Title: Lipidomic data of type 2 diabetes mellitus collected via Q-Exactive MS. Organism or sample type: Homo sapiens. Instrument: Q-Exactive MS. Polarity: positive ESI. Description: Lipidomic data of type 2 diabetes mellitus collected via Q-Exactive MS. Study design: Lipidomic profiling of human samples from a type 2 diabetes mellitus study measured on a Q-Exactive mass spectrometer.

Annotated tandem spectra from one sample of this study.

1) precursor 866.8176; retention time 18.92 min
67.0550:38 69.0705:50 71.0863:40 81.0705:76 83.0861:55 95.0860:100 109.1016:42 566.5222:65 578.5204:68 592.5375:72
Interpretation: Ion formula C54H108NO6+; adduct and structure open. Likely class: Glycerolipids.
Assigned peaks: m/z 109.1016 C8H13+ | m/z 95.0860 C7H11+ | m/z 83.0861 C6H11+ | m/z 81.0705 C6H9+ | m/z 71.0863 C5H11+ | m/z 69.0705 C5H9+ | m/z 67.0550 C5H7+

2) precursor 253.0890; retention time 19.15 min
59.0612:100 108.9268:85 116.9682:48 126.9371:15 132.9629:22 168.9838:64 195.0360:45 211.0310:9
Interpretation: No annotation.

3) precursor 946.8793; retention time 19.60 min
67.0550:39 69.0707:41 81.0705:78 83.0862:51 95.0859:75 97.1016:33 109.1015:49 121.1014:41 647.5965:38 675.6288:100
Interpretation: Ion formula C60H116NO6+; adduct and structure open. Likely class: Glycerolipids.
Assigned peaks: m/z 675.6288 C44H83O4+ | m/z 121.1014 C9H13+ | m/z 109.1015 C8H13+ | m/z 97.1016 C7H13+ | m/z 95.0859 C7H11+ | m/z 83.0862 C6H11+ | m/z 81.0705 C6H9+ | m/z 69.0707 C5H9+ | m/z 67.0550 C5H7+

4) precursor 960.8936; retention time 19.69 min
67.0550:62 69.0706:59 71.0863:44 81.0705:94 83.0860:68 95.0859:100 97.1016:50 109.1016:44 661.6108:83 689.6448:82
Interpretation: Best ion formula, uncertain: C61H118NO6+.
Assigned peaks: m/z 689.6448 C45H85O4+ | m/z 109.1016 C8H13+ | m/z 97.1016 C7H13+ | m/z 95.0859 C7H11+ | m/z 83.0860 C6H11+ | m/z 81.0705 C6H9+ | m/z 71.0863 C5H11+ | m/z 69.0706 C5H9+ | m/z 67.0550 C5H7+

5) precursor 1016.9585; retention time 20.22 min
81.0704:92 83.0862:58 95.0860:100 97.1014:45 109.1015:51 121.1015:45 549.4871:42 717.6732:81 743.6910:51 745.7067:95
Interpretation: Ion formula C65H126NO6+; adduct and structure open. Likely class: Glycerolipids.
Assigned peaks: m/z 121.1015 C9H13+ | m/z 109.1015 C8H13+ | m/z 97.1014 C7H13+ | m/z 95.0860 C7H11+ | m/z 83.0862 C6H11+ | m/z 81.0704 C6H9+

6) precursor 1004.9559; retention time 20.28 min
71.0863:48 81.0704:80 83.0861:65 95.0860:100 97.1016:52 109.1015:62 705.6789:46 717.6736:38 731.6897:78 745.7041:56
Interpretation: Ion formula C64H126NO6+; adduct and structure open. Likely class: Glycerolipids.
Assigned peaks: m/z 705.6789 C46H89O4+ | m/z 109.1015 C8H13+ | m/z 97.1016 C7H13+ | m/z 95.0860 C7H11+ | m/z 83.0861 C6H11+ | m/z 81.0704 C6H9+ | m/z 71.0863 C5H11+
